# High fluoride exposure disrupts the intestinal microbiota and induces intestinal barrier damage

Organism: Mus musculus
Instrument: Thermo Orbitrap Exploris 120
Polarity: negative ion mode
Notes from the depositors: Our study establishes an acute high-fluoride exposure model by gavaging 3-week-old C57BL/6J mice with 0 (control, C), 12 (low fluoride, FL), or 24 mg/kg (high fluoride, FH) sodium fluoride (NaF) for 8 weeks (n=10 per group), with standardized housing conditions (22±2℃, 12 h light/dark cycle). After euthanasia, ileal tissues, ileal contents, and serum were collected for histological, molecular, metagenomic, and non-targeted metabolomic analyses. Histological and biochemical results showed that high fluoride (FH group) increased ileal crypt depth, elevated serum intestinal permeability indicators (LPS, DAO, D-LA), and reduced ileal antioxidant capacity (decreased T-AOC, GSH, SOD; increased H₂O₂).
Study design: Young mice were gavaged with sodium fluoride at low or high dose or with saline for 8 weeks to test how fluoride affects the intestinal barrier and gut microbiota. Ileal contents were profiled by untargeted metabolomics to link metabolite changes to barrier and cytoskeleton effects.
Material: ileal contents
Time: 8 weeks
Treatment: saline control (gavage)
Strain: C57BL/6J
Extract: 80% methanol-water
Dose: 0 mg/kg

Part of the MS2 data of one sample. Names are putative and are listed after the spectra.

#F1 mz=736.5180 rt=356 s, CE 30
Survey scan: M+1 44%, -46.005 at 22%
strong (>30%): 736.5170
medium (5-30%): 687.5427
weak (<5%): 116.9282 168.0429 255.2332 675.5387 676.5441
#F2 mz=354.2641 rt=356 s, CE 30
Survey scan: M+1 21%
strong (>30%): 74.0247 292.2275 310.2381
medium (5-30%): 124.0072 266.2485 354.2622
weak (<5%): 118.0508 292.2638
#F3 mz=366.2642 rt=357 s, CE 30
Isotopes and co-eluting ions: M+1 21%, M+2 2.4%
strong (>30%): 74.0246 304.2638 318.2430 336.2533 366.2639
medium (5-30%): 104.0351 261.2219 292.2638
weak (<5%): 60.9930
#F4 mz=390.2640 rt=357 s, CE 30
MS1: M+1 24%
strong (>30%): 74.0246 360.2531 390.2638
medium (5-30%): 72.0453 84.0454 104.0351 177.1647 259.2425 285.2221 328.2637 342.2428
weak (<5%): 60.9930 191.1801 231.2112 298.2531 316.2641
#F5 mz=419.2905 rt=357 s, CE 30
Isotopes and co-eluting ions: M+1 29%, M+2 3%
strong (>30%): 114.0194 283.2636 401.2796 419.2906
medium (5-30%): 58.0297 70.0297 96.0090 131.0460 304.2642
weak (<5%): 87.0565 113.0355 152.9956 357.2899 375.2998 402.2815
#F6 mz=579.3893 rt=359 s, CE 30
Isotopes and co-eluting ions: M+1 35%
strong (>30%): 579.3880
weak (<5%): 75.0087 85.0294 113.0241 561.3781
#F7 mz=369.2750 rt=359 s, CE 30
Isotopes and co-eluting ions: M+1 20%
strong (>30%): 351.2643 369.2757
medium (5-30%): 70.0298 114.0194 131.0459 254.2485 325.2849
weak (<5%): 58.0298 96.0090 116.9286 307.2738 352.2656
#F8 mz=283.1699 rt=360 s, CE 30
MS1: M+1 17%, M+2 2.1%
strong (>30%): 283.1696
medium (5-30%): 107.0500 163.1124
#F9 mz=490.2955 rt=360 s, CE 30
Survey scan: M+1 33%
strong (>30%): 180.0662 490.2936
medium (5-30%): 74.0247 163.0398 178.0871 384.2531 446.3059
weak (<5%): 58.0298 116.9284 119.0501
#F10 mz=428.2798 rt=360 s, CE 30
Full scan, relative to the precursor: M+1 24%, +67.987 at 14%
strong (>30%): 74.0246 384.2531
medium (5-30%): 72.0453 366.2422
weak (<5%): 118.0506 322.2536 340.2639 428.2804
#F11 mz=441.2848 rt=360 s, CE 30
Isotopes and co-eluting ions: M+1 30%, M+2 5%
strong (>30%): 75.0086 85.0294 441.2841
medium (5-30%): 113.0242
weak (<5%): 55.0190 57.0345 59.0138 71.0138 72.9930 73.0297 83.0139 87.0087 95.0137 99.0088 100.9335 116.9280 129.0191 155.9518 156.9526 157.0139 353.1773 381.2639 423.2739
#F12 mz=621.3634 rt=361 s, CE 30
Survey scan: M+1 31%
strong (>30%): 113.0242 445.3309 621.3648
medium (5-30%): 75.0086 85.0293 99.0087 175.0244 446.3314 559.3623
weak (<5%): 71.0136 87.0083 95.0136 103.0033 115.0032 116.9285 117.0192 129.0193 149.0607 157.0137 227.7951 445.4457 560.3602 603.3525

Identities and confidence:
F1 (736.5180): No annotation.
F2 (354.2641): Ion C20H36NO4-, likely [M-H]- of C20H37NO4; structure open. Class: Carboxylic acids and derivatives.
Fragment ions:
74.0247 = C2H4NO2-
266.2485 = C17H32NO-
292.2275 = C18H30NO2-
310.2381 = C18H32NO3-
354.2622 = C20H36NO4- precursor
F3 (366.2642): Composition C21H36NO4-; not identified further. Class: Carboxylic acids and derivatives.
Fragment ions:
74.0246 = C2H4NO2-
104.0351 = C3H6NO3-
261.2219 = C18H29O-
292.2638 = C19H34NO-
304.2638 = C20H34NO-
318.2430 = C20H32NO2-
336.2533 = C20H34NO3-
366.2639 = C21H36NO4- precursor
F4 (390.2640): Composition C23H36NO4-; not identified further. Class: Carboxylic acids and derivatives.
Fragment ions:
60.9930 = CHO3-
72.0453 = C3H6NO-
74.0246 = C2H4NO2-
84.0454 = C4H6NO-
104.0351 = C3H6NO3-
177.1647 = C13H21-
259.2425 = C19H31-
285.2221 = C20H29O-
298.2531 = C21H32N-
316.2641 = C21H34NO-
328.2637 = C22H34NO-
342.2428 = C22H32NO2-
360.2531 = C22H34NO3-
390.2638 = C23H36NO4- precursor
F5 (419.2905): Ion C24H39N2O4-, likely [M-H]- of C24H40N2O4; structure open. Class: Carboxylic acids and derivatives.
Fragment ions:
58.0297 = C2H4NO-
70.0297 = C3H4NO-
96.0090 = C4H2NO2-
113.0355 = C4H5N2O2-
114.0194 = C4H4NO3-
131.0460 = C4H7N2O3-
283.2636 = C18H35O2-
304.2642 = C20H34NO-
401.2796 = C24H37N2O3-
419.2906 = C24H39N2O4- precursor
F6 (579.3893): Ion C33H55O8-, likely [M-H]- of C33H56O8; structure open. Class: Steroids and steroid derivatives.
Fragment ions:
75.0087 = C2H3O3-
85.0294 = C4H5O2-
113.0241 = C5H5O3-
561.3781 = C33H53O7-
579.3880 = C33H55O8- precursor
F7 (369.2750): Composition C20H37N2O4-; not identified further. Class: Carboxylic acids and derivatives.
Fragment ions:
70.0298 = C3H4NO-
96.0090 = C4H2NO2-
114.0194 = C4H4NO3-
131.0459 = C4H7N2O3-
254.2485 = C16H32NO-
325.2849 = C19H37N2O2-
351.2643 = C20H35N2O3-
369.2757 = C20H37N2O4- precursor
F8 (283.1699): Ion C19H23O2-, likely [M-H]- of C19H24O2; structure open. Class: Benzene and substituted derivatives.
Fragment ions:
107.0500 = C7H7O-
163.1124 = C11H15O-
283.1696 = C19H23O2- precursor
Structure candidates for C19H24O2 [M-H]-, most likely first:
0.47 Cc1ccc(O)c(Cc2cc(C)cc(C(C)(C)C)c2O)c1
0.53 not listed
F9 (490.2955): Ion C31H40NO4-, likely [M-H]- of C31H41NO4; structure open. Class: Carboxylic acids and derivatives.
Fragment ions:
74.0247 = C2H4NO2-
163.0398 = C9H7O3-
178.0871 = C10H12NO2-
180.0662 = C9H10NO3-
384.2531 = C24H34NO3-
446.3059 = C30H40NO2-
490.2936 = C31H40NO4- precursor
F10 (428.2798): Ion C26H38NO4-, likely [M-H]- of C26H39NO4; structure open. Class: Carboxylic acids and derivatives.
Fragment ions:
72.0453 = C3H6NO-
74.0246 = C2H4NO2-
118.0506 = C4H8NO3-
366.2422 = C24H32NO2-
384.2531 = C24H34NO3-
428.2804 = C26H38NO4- precursor
F11 (441.2848): Ion C24H41O7-, likely [M-H]- of C24H42O7; structure open.
Fragment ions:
57.0345 = C3H5O-
59.0138 = C2H3O2-
71.0138 = C3H3O2-
75.0086 = C2H3O3-
83.0139 = C4H3O2-
85.0294 = C4H5O2-
95.0137 = C5H3O2-
113.0242 = C5H5O3-
129.0191 = C5H5O4-
157.0139 = C6H5O5-
381.2639 = C22H37O5-
423.2739 = C24H39O6-
441.2841 = C24H41O7- precursor
Structure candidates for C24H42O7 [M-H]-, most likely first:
0.12 CCCCCC=CCC=CCCCCCCCCOC1OC(C(=O)O)C(O)C(O)C1O
0.88 not listed
F12 (621.3634): Composition C34H53O10-; not identified further.
Fragment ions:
71.0136 = C3H3O2-
75.0086 = C2H3O3-
85.0293 = C4H5O2-
99.0087 = C4H3O3-
103.0033 = C3H3O4-
113.0242 = C5H5O3-
157.0137 = C6H5O5-
175.0244 = C6H7O6-
445.3309 = C28H45O4-
559.3623 = C33H51O7-
621.3648 = C34H53O10- precursor
